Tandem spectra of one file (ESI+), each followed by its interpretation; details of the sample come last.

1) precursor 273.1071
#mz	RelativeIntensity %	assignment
111.0441	100	C6H7O2+ loss of C5H10N2O4
128.0704	81	C6H10NO2+ loss of C5H7NO4
255.0968	15	C11H15N2O5+ loss of H2O
129.0545	13	C6H9O3+ loss of C5H8N2O3
86.0604	9	C4H8NO+ loss of C7H9NO5
146.0444	6	C5H8NO4+ loss of C6H9NO2
237.0865	5	C11H13N2O4+ loss of 2 H2O
74.0242	5	C2H4NO2+ loss of C9H13NO4
118.0498	5	C4H8NO3+ loss of C7H9NO3
112.0475	4
129.0736	3
145.0602	3
72.0449	2
Annotation: C11H17N2O6+; most likely C11H16N2O6 as [M+H]+. No structure assigned. Class: Carboxylic acids and derivatives. It comes off at 107 s.

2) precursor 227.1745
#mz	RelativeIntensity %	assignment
227.1747	100	precursor
209.1643	68	C12H21N2O+ loss of H2O
84.0811	51	C5H10N+ loss of C7H13NO2
156.1015	49	C8H14NO2+ loss of C4H9N
128.1068	41	C7H14NO+ loss of C5H9NO
110.0965	13	C7H12N+ loss of C5H11NO2
104.1071	8	C5H14NO+ loss of C7H9NO
184.1324	7	C10H18NO2+ loss of C2H5N
210.1676	6
194.9949	4
196.1329	2
118.0863	2
83.0494	2
58.0656	2
184.0634	2
210.0747	2
70.0290	2
83.0858	1
100.0758	1
149.0596	1
153.1275	1
55.0546	1
Annotation: The ion is C12H23N2O2+. It comes off at 94 s.

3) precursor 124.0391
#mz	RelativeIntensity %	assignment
124.0392	100	precursor
69.0341	10	C4H5O+ loss of C2HNO
96.0446	6	C5H6NO+ loss of CO
80.0501	6	C5H6N+ loss of CO2
87.0443	4
70.0372	3
81.0704	3
88.0477	2
97.0286	1	C5H5O2+ loss of HCN
61.0288	1
84.0155	1
76.0268	1
97.0075	1
103.9983	1
76.9923	1
103.0822	1
57.0466	1
Annotation: C6H6NO2+; most likely C6H5NO2 as [M+H]+. No structure assigned. Class: Pyridines and derivatives. It comes off at 98 s.
Structure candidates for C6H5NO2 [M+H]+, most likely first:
  nicotinic acid, O=C(O)c1cccnc1: 0.39
  Isonicotinic acid, O=C(O)c1ccncc1: 0.09
  not listed: 0.52

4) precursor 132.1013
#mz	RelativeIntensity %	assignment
86.0968	100	C5H12N+ loss of CH2O2
84.0154	31
93.0205	15
72.9377	12
75.0102	11
113.9638	10
132.1016	6	precursor
112.0282	5
69.0704	5	C5H9+ loss of CH5NO2
90.0153	4
87.1001	3
90.9478	3
56.9656	3
86.0606	2
69.0340	2
87.0444	2
70.0656	2
99.0208	2
Annotation: C6H14NO2+; most likely C6H13NO2 as [M+H]+. No structure assigned. It comes off at 109 s.
Structure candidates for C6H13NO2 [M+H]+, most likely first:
  Leucine, CC(C)CC(N)C(=O)O: 0.24
  Isoleucine, CCC(C)C(N)C(=O)O: 0.11
  Norleucine, CCCCC(N)C(=O)O: 0.03
  not listed: 0.62

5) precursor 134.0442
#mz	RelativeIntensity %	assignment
74.0242	100	C2H4NO2+ loss of C2H4O2
88.0397	68	C3H6NO2+ loss of CH2O2
73.0654	30
69.0341	19
70.0294	8	C3H4NO+ loss of CH2O2 + H2O
134.0448	7	precursor
57.0342	7	C3H5O+ loss of CH3NO3
89.0602	7
116.0342	6	C4H6NO3+ loss of H2O
70.0658	6
88.0761	5
56.9655	4
71.0498	4
99.0444	3
116.0704	3
107.0493	3
73.0290	2
103.0315	2
Annotation: The ion is C4H8NO4+. Class: Carboxylic acids and derivatives. It comes off at 90 s.

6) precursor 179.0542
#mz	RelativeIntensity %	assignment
85.0287	100	C4H5O2+ loss of C2H6O4
69.0340	72	C4H5O+ loss of C2H6O5
150.0263	68
89.0600	63	C4H9O2+ loss of C2H2O4
105.0336	61
73.0289	50	C3H5O2+ loss of C3H6O4
127.0389	39
97.0286	37	C5H5O2+ loss of CH6O4
115.0388	31	C5H7O3+ loss of CH2O2 + H2O
57.0341	26	C3H5O+ loss of C3H6O5
107.0704	26	C4H11O3+ loss of C2O3
151.0279	25
112.0283	21
163.1322	20
133.0497	19	C5H9O4+ loss of CH2O2
84.0447	17
59.0497	16	C3H7O+ loss of C3H4O5
87.0444	16	C4H7O2+ loss of C2H4O4
99.0442	15	C5H7O2+ loss of CH4O4
161.0289	15
132.9580	14
132.0541	14
145.0494	14
129.0306	13
149.0238	12
91.0545	11
125.0227	10	C6H5O3+ loss of 3 H2O
55.0186	9	C3H3O+ loss of C3H8O5
Annotation: C6H11O6+; most likely C6H10O6 as [M+H]+. No structure assigned. It comes off at 105 s.
Structure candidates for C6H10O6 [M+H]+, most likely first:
  Glucono-1,5-lactone, O=C1OC(CO)C(O)C(O)C1O: 0.21
  2,6-dioxabicyclo[3.2.1]octane-3,4,7,8-tetrol, OC1OC2C(O)OC(C1O)C2O: 0.19
  2,3,3a,5,6,6a-hexahydrofuro[3,2-b]furan-2,3,5,6-tetrol, OC1OC2C(O)C(O)OC2C1O: 0.08
  not listed: 0.52

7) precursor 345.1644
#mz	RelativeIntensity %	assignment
164.0549	100	C5H10NO5+ loss of C10H15NO2
182.1171	66	C10H16NO2+ loss of C5H9NO5
309.1434	53	C15H21N2O5+ loss of 2 H2O
146.0444	53	C5H8NO4+ loss of C10H17NO3
100.0395	43	C4H6NO2+
164.1065	34	C10H14NO+ loss of C5H11NO6
118.0498	30	C4H8NO3+
147.0800	25	C10H11O+ loss of C5H14N2O6
327.1533	23	C15H23N2O6+ loss of H2O
183.1014	18	C10H15O3+ loss of C5H10N2O4
146.0961	15	C10H12N+ loss of C5H13NO7
184.0630	11	C11H8N2O+•
200.1277	10	C10H18NO3+ loss of C5H7NO4
74.0242	8	C2H4NO2+
291.1336	7	C15H19N2O4+ loss of 3 H2O
310.1479	7
118.0863	6	C5H12NO2+
165.0903	5	C10H13O2+ loss of C5H12N2O5
162.1117	5	C7H16NO3+ loss of C8H9NO4
183.1202	5
119.0854	4	C9H11+
72.0448	4	C3H6NO+
104.1069	4	C5H14NO+
145.0643	4	C10H9O+
69.0341	4	C4H5O+
129.0697	4
136.1117	4
110.0601	3
Annotation: C15H25N2O7+; most likely C15H24N2O7 as [M+H]+. No structure assigned. Class: Carboxylic acids and derivatives. It comes off at 92 s.

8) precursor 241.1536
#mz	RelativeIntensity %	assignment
241.1538	100	precursor
100.0759	76	C5H10NO+ loss of C7H11NO2
169.0967	51	C8H13N2O2+ loss of C4H8O
126.0911	33	C7H12NO+ loss of C5H9NO2
84.0812	16	C5H10N+ loss of C7H11NO3
60.0814	13	C3H10N+ loss of C9H11NO3
181.0490	11
223.1433	8	C12H19N2O2+ loss of H2O
139.0388	8	C7H7O3+ loss of C5H14N2
108.0809	8	C7H10N+ loss of C5H11NO3
151.0864	6	C8H11N2O+ loss of C4H10O2
198.1120	6	C10H16NO3+ loss of C2H5N
125.1070	5	C7H13N2+ loss of C5H8O3
135.0433	5
74.0605	4	C3H8NO+ loss of C9H13NO2
82.0653	4	C5H8N+ loss of C7H13NO3
58.0656	4	C3H8N+ loss of C9H13NO3
98.0602	4	C5H8NO+ loss of C7H13NO2
83.0493	3	C5H7O+ loss of C7H14N2O2
101.0790	3
96.0808	3
98.0965	3
163.0383	3
170.1004	2
124.0755	2
Annotation: The ion is C12H21N2O3+. It comes off at 102 s.

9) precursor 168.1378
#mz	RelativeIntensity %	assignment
168.1377	100	precursor
150.1273	18	C10H16N+ loss of H2O
93.0701	4	C7H9+ loss of C3H9NO
107.0855	3	C8H11+ loss of C2H7NO
89.0600	3
109.1012	3	C8H13+ loss of C2H5NO
141.0403	3
151.1108	2	C10H15O+ loss of NH3
123.1166	2	C9H15+ loss of CH3NO
74.0604	2	C3H8NO+ loss of C7H10
81.0703	2	C6H9+ loss of C4H9NO
133.1005	2	C10H13+ loss of H2O + NH3
151.0979	2
94.0652	2	C6H8N+ loss of C4H10O
91.0544	1	C7H7+ loss of C3H11NO
151.1305	1
67.0545	1	C5H7+ loss of C5H11NO
95.0856	1	C7H11+ loss of C3H7NO
96.0808	1	C6H10N+ loss of C4H8O
152.0081	1
126.0295	1
120.0805	1
105.0697	1
104.1069	1
Annotation: The ion is C10H18NO+. Class: Prenol lipids. It comes off at 97 s.
Structure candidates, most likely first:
  Atagabalin, CC1CC(CN)(CC(=O)O)CC1C as [M+H-H2O]+: 0.30
  3-imino-1,7,7-trimethylbicyclo[2.2.1]heptan-2-ol, CC1(C)C2CCC1(C)C(O)C2=N as [M+H]+: 0.05
  Buccoxime, CC12CCCC(C)(CC1)C2=NO as [M+H]+: 0.04
  not listed: 0.61

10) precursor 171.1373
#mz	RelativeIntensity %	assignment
69.0704	100	C5H9+ loss of C5H10O2
141.0302	72
107.0856	68	C8H11+ loss of C2H8O2
126.0253	55
120.0254	55
125.0955	53	C8H13O+ loss of C2H6O
93.0700	48	C7H9+ loss of C3H10O2
163.0430	42
83.0858	42	C6H11+ loss of C4H8O2
153.1271	42	C10H17O+ loss of H2O
153.0902	41
129.0302	40
84.9603	39
111.0202	38
69.0339	37	C4H5O+ loss of C6H14O
109.1013	34	C8H13+ loss of C2H6O2
135.0307	33
111.0806	33	C7H11O+ loss of C3H8O
135.1168	33	C10H15+ loss of 2 H2O
171.1374	29	precursor
99.0445	28	C5H7O2+ loss of C5H12
150.0360	28
67.0548	26	C5H7+ loss of C5H12O2
95.0859	25	C7H11+ loss of C3H8O2
132.0255	25
97.0652	25	C6H9O+ loss of C4H10O
70.0374	22
100.0479	22
Annotation: C10H19O2+; most likely C10H18O2 as [M+H]+. No structure assigned. It comes off at 110 s.

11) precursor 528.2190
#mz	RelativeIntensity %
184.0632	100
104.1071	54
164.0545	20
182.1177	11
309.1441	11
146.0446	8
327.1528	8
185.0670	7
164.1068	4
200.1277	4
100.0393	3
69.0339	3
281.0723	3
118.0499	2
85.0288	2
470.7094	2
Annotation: Unassigned. It comes off at 95 s.

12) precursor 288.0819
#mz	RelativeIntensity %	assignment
242.0765	100	C9H12N3O5+ loss of CH2O2
119.0855	79	C9H11+ loss of CH3N3O7
104.1071	55
106.0500	44	C3H8NO3+ loss of C7H6N2O4
288.0819	39	precursor
60.0450	23	C2H6NO+
107.0493	21	C7H7O+ loss of C3H7N3O6
135.0803	20	C9H11O+ loss of CH3N3O6
184.0627	17
69.0705	13	C5H9+
95.0493	11	C6H7O+ loss of C4H7N3O6
111.1166	10
243.0801	7
227.0663	7	C9H11N2O5+ loss of CH3NO2
91.0546	6	C7H7+ loss of C3H7N3O7
212.1049	5
269.0813	5
88.0397	3
144.1016	3
85.0288	3
125.0598	3
229.1534	3
215.0659	2
168.0767	2
105.1104	2
160.9761	2
Annotation: Level 4: C10H13N3O7 | [M+H]+. It comes off at 106 s.

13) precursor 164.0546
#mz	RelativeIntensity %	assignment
100.0394	100	C4H6NO2+ loss of CH2O2 + H2O
118.0498	27	C4H8NO3+ loss of CH2O2
146.0444	16	C5H8NO4+ loss of H2O
69.0340	16	C4H5O+ loss of CH5NO4
74.0242	13	C2H4NO2+ loss of C3H6O3
164.0551	12	precursor
72.0449	7	C3H6NO+ loss of C2H4O4
83.0496	6
82.0292	5	C4H4NO+ loss of CH6O4
85.0287	5	C4H5O2+ loss of CH5NO3
101.0426	3
147.0648	3
111.0439	3
129.0544	2
Annotation: The ion is C5H10NO5+. Class: Carboxylic acids and derivatives. It comes off at 102 s.

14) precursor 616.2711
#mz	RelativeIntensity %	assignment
128.0704	100	C6H10NO2+
338.1807	72
111.0441	65	C6H7O2+
251.1019	55	C12H15N2O4+
321.1537	39
255.0968	39	C11H15N2O5+
136.0753	31	C8H10NO+
453.2091	30
501.2436	26	C24H33N6O6+ loss of C4H5NO3
70.0657	19	C4H8N+
303.1434	18
273.1079	12
115.0866	12	C5H11N2O+
175.1182	11	C6H15N4O2+
320.1714	9
436.1824	8	C19H26N5O7+ loss of C9H12N2O2
112.0867	8	C5H10N3+
129.0738	7
256.1011	7
418.1721	6	C19H24N5O6+ loss of C9H14N2O3
339.1854	6
184.0633	6
454.2111	6
234.0755	5	C12H12NO4+
112.0476	5
278.1495	5	C14H20N3O3+
158.0921	5	C6H12N3O2+
86.0603	5	C4H8NO+
Annotation: C28H38N7O9+; most likely C28H37N7O9 as [M+H]+. No structure assigned. It comes off at 98 s.

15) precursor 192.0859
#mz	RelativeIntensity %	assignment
118.0861	100	C5H12NO2+ loss of C2H2O3
128.0704	54	C6H10NO2+ loss of CH2O2 + H2O
164.9840	43
116.9633	7
146.9736	7
172.0484	6
74.0242	6	C2H4NO2+ loss of C5H10O3
148.9889	5
76.0761	5	C3H10NO+ loss of C4H4O4
100.0395	4	C4H6NO2+ loss of C3H8O3
141.0304	4
59.0499	4	C3H7O+ loss of C4H7NO4
192.0862	4	precursor
146.0444	4	C5H8NO4+ loss of C2H6O
118.0500	4
163.0430	4
119.0488	3
82.0290	3
72.0448	2
126.0255	2
Annotation: C7H14NO5+; most likely C7H13NO5 as [M+H]+. No structure assigned. Class: Carboxylic acids and derivatives. It comes off at 108 s.

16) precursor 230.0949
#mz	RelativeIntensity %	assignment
127.0322	100	C5H7N2S+ loss of C4H9NO2
186.1053	62	C8H16N3S+ loss of CO2
60.0814	32	C3H10N+ protonated trimethylamine
230.0951	15	precursor
184.0631	9
85.0287	5
116.0704	4
86.0967	4
187.1086	4
72.0812	3
128.0362	3
70.0655	2
Annotation: C9H16N3O2S, seen as [M]+. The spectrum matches Ergothioneine, C[N+](C)(C)C(Cc1c[nH]c(=S)[nH]1)C(=O)O (MSI level 2). It comes off at 102 s.

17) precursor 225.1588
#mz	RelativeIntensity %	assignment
100.0759	100	C5H10NO+ loss of C7H11NO
225.1591	92	precursor
144.1015	47	C7H14NO2+ loss of C5H7N
126.0912	21	C7H12NO+ loss of C5H9NO
83.0495	11	C5H7O+ loss of C7H14N2O
84.0812	10	C5H10N+ loss of C7H11NO2
108.0808	8	C7H10N+ loss of C5H11NO2
124.0755	7	C7H10NO+ loss of C5H11NO
74.0605	5	C3H8NO+ loss of C9H13NO
85.0287	5	C4H5O2+ loss of C8H16N2
96.0812	4	C6H10N+ loss of C6H11NO2
207.1493	4
182.1175	3
82.0654	3
101.0791	3
145.1049	2
58.0658	2
165.0541	2
125.1071	2
55.0549	2
Annotation: The ion is C12H21N2O2+. It comes off at 97 s.

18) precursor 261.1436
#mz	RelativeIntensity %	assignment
144.1015	100	C7H14NO2+ loss of C4H7NO3
118.0862	25	C5H12NO2+ loss of C6H9NO3
114.0913	24	C6H12NO+ loss of C5H9NO4
201.0926	17
97.0650	16	C6H9O+ loss of C5H12N2O4
115.0754	16	C6H11O2+ loss of C5H10N2O3
104.1071	14	C5H14NO+ loss of C6H7NO4
132.1017	12	C6H14NO2+ loss of C5H7NO3
96.0810	10	C6H10N+ loss of C5H11NO5
130.0497	7	C5H8NO3+ loss of C6H13NO2
244.1171	7	C11H18NO5+ loss of NH3
84.0447	6	C4H6NO+ loss of C7H15NO4
243.1328	4	C11H19N2O4+ loss of H2O
105.1104	4
145.1050	4
86.0969	4	C5H12N+ loss of C6H9NO5
88.0760	4
106.1120	3
202.0944	3
154.0855	3
172.0491	2
226.1068	2
Annotation: C11H21N2O5+; most likely C11H20N2O5 as [M+H]+. No structure assigned. Class: Carboxylic acids and derivatives. It comes off at 95 s.
Structure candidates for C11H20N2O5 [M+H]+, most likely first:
  2-(6-aminohexanoylamino)pentanedioic acid, NCCCCCC(=O)NC(CCC(=O)O)C(=O)O: 0.13
  2-(5-aminohexanoylamino)pentanedioic acid, CC(N)CCCC(=O)NC(CCC(=O)O)C(=O)O: 0.04
  not listed: 0.83

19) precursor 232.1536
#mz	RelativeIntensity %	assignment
85.0287	100	C4H5O2+ loss of C7H17NO2
232.1537	30	precursor
173.0804	14	C8H13O4+ loss of C3H9N
60.0814	10	C3H10N+ loss of C8H12O4
72.0813	3
86.0320	3
144.1014	2	C7H14NO2+ loss of C4H8O2
129.0278	2
Annotation: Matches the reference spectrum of CAR 4:0: C11H21NO4, ion [M+H]+. It comes off at 98 s.

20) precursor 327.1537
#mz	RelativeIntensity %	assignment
164.1068	100	C10H14NO+ loss of C5H9NO5
165.0907	60	C10H13O2+ (piece *C(C)C(O)C12CC1CC=CC2=O)
309.1438	55	C15H21N2O5+ loss of H2O
291.1334	43	C15H19N2O4+ loss of 2 H2O
147.0802	41	C10H11O+ loss of C5H12N2O5
146.0962	31	C10H12N+ loss of C5H11NO6
182.1173	23	C10H16NO2+ loss of C5H7NO4
107.0494	17	C7H7O+ (piece *C12CC1CC=CC2=O)
165.1099	8
145.0643	8	C10H9O+ loss of C5H14N2O5
129.0698	8	C10H9+ loss of C5H14N2O6
310.1480	8
91.0546	7	C7H7+
70.0657	7	C4H8N+
58.0658	6	C3H8N+
119.0854	6	C9H11+
136.1118	5	C9H14N+ loss of C6H9NO6
98.9845	5
166.0940	5
292.1375	5
105.0702	5	C8H9+
110.0604	4	C6H8NO+
175.0576	4
118.0863	3
245.1285	3	C14H17N2O2+ loss of CH6O4
148.0840	3
273.1227	2	C15H17N2O3+ loss of 3 H2O
205.0679	2
Annotation: [M+H]+ of 4-amino-2-hydroxy-5-[[1-hydroxy-1-(5-oxo-6-bicyclo[4.1.0]hept-3-enyl)propan-2-yl]amino]-5-oxopentanoic acid (C15H22N2O6); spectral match. CC(N=C(O)C(N)CC(O)C(=O)O)C(O)C12CC1CC=CC2=O No standard was run, so an isomer is possible. Class: Organic acids and derivatives / Carboxylic acids and derivatives. It comes off at 97 s.

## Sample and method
The study covers: Bacteria, Fungi
Mass spectrometer: Q Exactive Plus
Sample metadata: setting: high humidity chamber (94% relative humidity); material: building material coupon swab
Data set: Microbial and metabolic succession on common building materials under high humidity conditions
Keywords: metabolomics, built environment
